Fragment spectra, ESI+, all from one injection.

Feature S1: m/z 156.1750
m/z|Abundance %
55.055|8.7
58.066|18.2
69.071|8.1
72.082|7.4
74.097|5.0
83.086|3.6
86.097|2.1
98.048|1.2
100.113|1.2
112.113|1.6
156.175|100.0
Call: Ion formula C10H22N+; adduct and structure open. Elutes at 12.6 min. Energy setting: 40.
Annotated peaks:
- 156.175 = C10H22N+ (precursor)
- 112.113 = C7H14N+ loss of C3H8
- 100.113 = C6H14N+ loss of C4H8
- 86.097 = C5H12N+ loss of C5H10
- 83.086 = C6H11+ loss of C4H11N
- 74.097 = C4H12N+ loss of C6H10
- 72.082 = C4H10N+ loss of C6H12
- 69.071 = C5H9+ loss of C5H13N
- 58.066 = C3H8N+ loss of C7H14
- 55.055 = C4H7+ loss of C6H15N

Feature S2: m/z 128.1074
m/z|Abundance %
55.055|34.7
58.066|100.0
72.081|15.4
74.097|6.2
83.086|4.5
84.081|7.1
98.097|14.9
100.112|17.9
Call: Ion formula C7H14NO+; adduct and structure open. Elutes at 11.7 min. Energy setting: 40.
Annotated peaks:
- 100.112 = C6H14N+ loss of CO
- 98.097 = C6H12N+ loss of CH2O
- 84.081 = C5H10N+ loss of C2H4O
- 83.086 = C6H11+ loss of CH3NO
- 74.097 = C4H12N+ loss of C3H2O
- 72.081 = C4H10N+ loss of C3H4O
- 58.066 = C3H8N+ loss of C4H6O
- 55.055 = C4H7+ loss of C3H7NO

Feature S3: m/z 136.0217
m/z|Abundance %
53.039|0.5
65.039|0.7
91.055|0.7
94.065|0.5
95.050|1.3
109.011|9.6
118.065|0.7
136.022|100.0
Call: Ion formula C7H6NS+; adduct and structure open. Likely class: Benzothiazoles. Elutes at 11.9 min. Energy setting: 40.
Annotated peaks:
- 136.022 = C7H6NS+ (precursor)
- 109.011 = C6H5S+ loss of HCN
- 65.039 = C5H5+ loss of C2HNS

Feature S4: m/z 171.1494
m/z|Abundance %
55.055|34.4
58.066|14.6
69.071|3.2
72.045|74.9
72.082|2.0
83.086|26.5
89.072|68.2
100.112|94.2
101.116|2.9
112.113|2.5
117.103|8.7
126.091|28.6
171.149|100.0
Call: Likely formula C9H18N2O ([M+H]+, ion C9H19N2O+). Elutes at 11.9 min. Energy setting: 40.
Annotated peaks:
- 171.149 = C9H19N2O+ (precursor)
- 126.091 = C7H12NO+ loss of C2H7N
- 117.103 = C5H13N2O+ loss of C4H6
- 100.112 = C6H14N+ loss of C3H5NO
- 89.072 = C3H9N2O+ loss of C6H10
- 83.086 = C6H11+ loss of C3H8N2O
- 72.045 = C3H6NO+ loss of C6H13N
- 58.066 = C3H8N+ loss of C6H11NO
- 55.055 = C4H7+ loss of C5H12N2O

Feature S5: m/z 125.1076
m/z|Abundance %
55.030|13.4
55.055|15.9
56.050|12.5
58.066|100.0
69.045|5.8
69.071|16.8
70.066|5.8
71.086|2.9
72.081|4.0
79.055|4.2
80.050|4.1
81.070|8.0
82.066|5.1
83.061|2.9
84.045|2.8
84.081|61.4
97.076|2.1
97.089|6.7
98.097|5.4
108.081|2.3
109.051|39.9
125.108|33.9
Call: Ion formula C7H13N2+; adduct and structure open. Elutes at 12.2 min. Energy setting: 40.
Annotated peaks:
- 125.108 = C7H13N2+ (precursor)
- 98.097 = C6H12N+ loss of HCN
- 84.081 = C5H10N+ loss of C2H3N
- 82.066 = C5H8N+ loss of C2H5N
- 81.070 = C6H9+ loss of CH4N2
- 80.050 = C5H6N+ loss of C2H7N
- 79.055 = C6H7+ loss of CH6N2
- 72.081 = C4H10N+ loss of C3H3N
- 70.066 = C4H8N+ loss of C3H5N
- 69.071 = C5H9+ loss of C2H4N2
- 69.045 = C3H5N2+ loss of C4H8
- 58.066 = C3H8N+ loss of C4H5N
- 56.050 = C3H6N+ loss of C4H7N
- 55.055 = C4H7+ loss of C3H6N2
- 55.030 = C2H3N2+ loss of C5H10

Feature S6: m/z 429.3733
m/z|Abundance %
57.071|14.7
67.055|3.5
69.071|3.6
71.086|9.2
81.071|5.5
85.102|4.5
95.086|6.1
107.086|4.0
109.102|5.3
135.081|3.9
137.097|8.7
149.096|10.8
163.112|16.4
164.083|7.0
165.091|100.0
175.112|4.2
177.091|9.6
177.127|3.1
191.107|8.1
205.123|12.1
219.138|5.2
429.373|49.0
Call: Ion formula C29H49O2+; adduct and structure open. Likely class: Prenol lipids. Elutes at 11.7 min. Energy setting: 40.
Annotated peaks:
- 429.373 = C29H49O2+ (precursor)
- 205.123 = C13H17O2+
- 191.107 = C12H15O2+
- 177.091 = C11H13O2+
- 175.112 = C12H15O+
- 165.091 = C10H13O2+
- 163.112 = C11H15O+
- 149.096 = C10H13O+
- 137.097 = C9H13O+
- 109.102 = C8H13+
- 95.086 = C7H11+
- 85.102 = C6H13+
- 81.071 = C6H9+
- 71.086 = C5H11+
- 57.071 = C4H9+

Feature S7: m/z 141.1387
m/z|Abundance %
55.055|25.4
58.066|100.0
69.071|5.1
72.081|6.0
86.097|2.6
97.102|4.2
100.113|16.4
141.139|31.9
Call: Likely formula C8H16N2 ([M+H]+, ion C8H17N2+). Elutes at 11.7 min. Energy setting: 40.
Annotated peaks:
- 141.139 = C8H17N2+ (precursor)
- 100.113 = C6H14N+ loss of C2H3N
- 97.102 = C7H13+ loss of CH4N2
- 72.081 = C4H10N+ loss of C4H7N
- 69.071 = C5H9+ loss of C3H8N2
- 58.066 = C3H8N+ loss of C5H9N
- 55.055 = C4H7+ loss of C4H10N2

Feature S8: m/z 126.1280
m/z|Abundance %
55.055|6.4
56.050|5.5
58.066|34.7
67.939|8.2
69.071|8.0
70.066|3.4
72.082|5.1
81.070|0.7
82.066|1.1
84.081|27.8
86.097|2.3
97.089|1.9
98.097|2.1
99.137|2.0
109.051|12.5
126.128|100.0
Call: Ion formula C8H16N+; adduct and structure open. Elutes at 11.6 min. Energy setting: 40.
Annotated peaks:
- 126.128 = C8H16N+ (precursor)
- 98.097 = C6H12N+ loss of C2H4
- 86.097 = C5H12N+ loss of C3H4
- 84.081 = C5H10N+ loss of C3H6
- 72.082 = C4H10N+ loss of C4H6
- 70.066 = C4H8N+ loss of C4H8
- 69.071 = C5H9+ loss of C3H7N
- 58.066 = C3H8N+ loss of C5H8
- 56.050 = C3H6N+ loss of C5H10
- 55.055 = C4H7+ loss of C4H9N

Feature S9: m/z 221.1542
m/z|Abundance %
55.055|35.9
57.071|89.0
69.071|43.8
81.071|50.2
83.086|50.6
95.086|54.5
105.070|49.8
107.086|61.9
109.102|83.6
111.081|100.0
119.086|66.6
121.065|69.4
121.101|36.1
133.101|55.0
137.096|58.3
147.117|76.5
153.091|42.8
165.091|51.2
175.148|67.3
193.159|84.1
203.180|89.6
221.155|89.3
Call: Ion formula C14H21O2+; adduct and structure open. Elutes at 14.0 min. Energy setting: 40.
Annotated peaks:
- 221.155 = C14H21O2+ (precursor)
- 193.159 = C13H21O+ loss of CO
- 175.148 = C13H19+ loss of CH2O2
- 165.091 = C10H13O2+ loss of C4H8
- 153.091 = C9H13O2+ loss of C5H8
- 147.117 = C11H15+ loss of C3H6O2
- 137.096 = C9H13O+ loss of C5H8O
- 133.101 = C10H13+ loss of C4H8O2
- 121.101 = C9H13+ loss of C5H8O2
- 121.065 = C8H9O+ loss of C6H12O
- 119.086 = C9H11+ loss of C5H10O2
- 111.081 = C7H11O+ loss of C7H10O
- 109.102 = C8H13+ loss of C6H8O2
- 107.086 = C8H11+ loss of C6H10O2
- 105.070 = C8H9+ loss of C6H12O2
- 95.086 = C7H11+ loss of C7H10O2
- 83.086 = C6H11+ loss of C8H10O2
- 81.071 = C6H9+ loss of C8H12O2
- 69.071 = C5H9+ loss of C9H12O2
- 57.071 = C4H9+ loss of C10H12O2
- 55.055 = C4H7+ loss of C10H14O2

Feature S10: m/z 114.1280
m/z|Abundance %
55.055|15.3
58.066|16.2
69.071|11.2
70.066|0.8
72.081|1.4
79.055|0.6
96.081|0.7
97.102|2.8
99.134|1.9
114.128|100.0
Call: Likely formula C7H15N ([M+H]+, ion C7H16N+). Elutes at 12.0 min. Energy setting: 40.
Annotated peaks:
- 114.128 = C7H16N+ (precursor)
- 97.102 = C7H13+ loss of NH3
- 72.081 = C4H10N+ loss of C3H6
- 70.066 = C4H8N+ loss of C3H8
- 69.071 = C5H9+ loss of C2H7N
- 58.066 = C3H8N+ loss of C4H8
- 55.055 = C4H7+ loss of C3H9N

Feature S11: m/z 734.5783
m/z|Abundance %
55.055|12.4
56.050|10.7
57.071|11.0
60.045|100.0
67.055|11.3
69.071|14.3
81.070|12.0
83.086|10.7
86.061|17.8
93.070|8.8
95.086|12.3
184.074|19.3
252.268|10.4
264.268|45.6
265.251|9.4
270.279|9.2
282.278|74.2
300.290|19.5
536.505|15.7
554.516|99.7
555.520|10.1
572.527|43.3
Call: Likely formula C40H79NO10 ([M+H]+, ion C40H80NO10+). Elutes at 12.6 min. Energy setting: 40.
Annotated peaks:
- 572.527 = C34H70NO5+ loss of C6H10O5
- 554.516 = C34H68NO4+ loss of C6H12O6
- 536.505 = C34H66NO3+ loss of C6H14O7
- 300.290 = C18H38NO2+
- 270.279 = C17H36NO+
- 252.268 = C17H34N+
- 184.074 = C9H12O4+•
- 95.086 = C7H11+
- 93.070 = C7H9+
- 86.061 = C4H8NO+
- 83.086 = C6H11+
- 81.070 = C6H9+
- 69.071 = C5H9+
- 67.055 = C5H7+
- 60.045 = C2H6NO+
- 57.071 = C4H9+
- 56.050 = C3H6N+
- 55.055 = C4H7+

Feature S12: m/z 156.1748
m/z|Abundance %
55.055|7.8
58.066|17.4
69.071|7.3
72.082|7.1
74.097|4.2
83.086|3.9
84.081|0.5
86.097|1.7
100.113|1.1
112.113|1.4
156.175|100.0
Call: Ion formula C10H22N+; adduct and structure open. Elutes at 11.5 min. Energy setting: 40.
Annotated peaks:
- 156.175 = C10H22N+ (precursor)
- 112.113 = C7H14N+ loss of C3H8
- 100.113 = C6H14N+ loss of C4H8
- 86.097 = C5H12N+ loss of C5H10
- 83.086 = C6H11+ loss of C4H11N
- 74.097 = C4H12N+ loss of C6H10
- 72.082 = C4H10N+ loss of C6H12
- 69.071 = C5H9+ loss of C5H13N
- 58.066 = C3H8N+ loss of C7H14
- 55.055 = C4H7+ loss of C6H15N

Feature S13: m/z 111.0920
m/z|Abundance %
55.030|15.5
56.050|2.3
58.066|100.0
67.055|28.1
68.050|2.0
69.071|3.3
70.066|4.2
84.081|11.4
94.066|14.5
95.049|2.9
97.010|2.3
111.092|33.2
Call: Ion formula C6H11N2+; adduct and structure open. Elutes at 11.8 min. Energy setting: 40.
Annotated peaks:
- 111.092 = C6H11N2+ (precursor)
- 94.066 = C6H8N+ loss of NH3
- 84.081 = C5H10N+ loss of HCN
- 70.066 = C4H8N+ loss of C2H3N
- 67.055 = C5H7+ loss of CH4N2
- 58.066 = C3H8N+ loss of C3H3N
- 55.030 = C2H3N2+ loss of C4H8

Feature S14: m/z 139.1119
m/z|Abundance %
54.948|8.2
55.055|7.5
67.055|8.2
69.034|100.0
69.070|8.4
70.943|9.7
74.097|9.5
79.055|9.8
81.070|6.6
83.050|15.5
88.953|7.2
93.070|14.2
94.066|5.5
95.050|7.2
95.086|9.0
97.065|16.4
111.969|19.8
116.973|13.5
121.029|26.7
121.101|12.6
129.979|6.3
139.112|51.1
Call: Likely formula C9H14O ([M+H]+, ion C9H15O+). Elutes at 14.3 min. Energy setting: 40.
Structure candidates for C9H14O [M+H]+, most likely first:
- Isophorone, CC1=CC(=O)CC(C)(C)C1 (0.20)
- nona-1,3-dien-1-one, CCCCCC=CC=C=O (0.06)
- 3,5-dimethylcyclohept-2-en-1-one, CC1=CC(=O)CCC(C)C1 (0.05)
- 5-ethyl-3-methylcyclohex-2-en-1-one, CCC1CC(=O)C=C(C)C1 (0.04)
- not listed (0.65)
Annotated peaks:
- 139.112 = C9H15O+ (precursor)
- 121.101 = C9H13+ loss of H2O
- 97.065 = C6H9O+ loss of C3H6
- 95.086 = C7H11+ loss of C2H4O
- 95.050 = C6H7O+ loss of C3H8
- 93.070 = C7H9+ loss of C2H6O
- 83.050 = C5H7O+ loss of C4H8
- 81.070 = C6H9+ loss of C3H6O
- 79.055 = C6H7+ loss of C3H8O
- 69.070 = C5H9+ loss of C4H6O
- 69.034 = C4H5O+ loss of C5H10
- 67.055 = C5H7+ loss of C4H8O
- 55.055 = C4H7+ loss of C5H8O

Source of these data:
Species: Mus musculus
Mass spectrometer: ABI Sciex 5600 TripleTOF
Treatment: ovariectomy plus saline injection
Material: Feces
Sample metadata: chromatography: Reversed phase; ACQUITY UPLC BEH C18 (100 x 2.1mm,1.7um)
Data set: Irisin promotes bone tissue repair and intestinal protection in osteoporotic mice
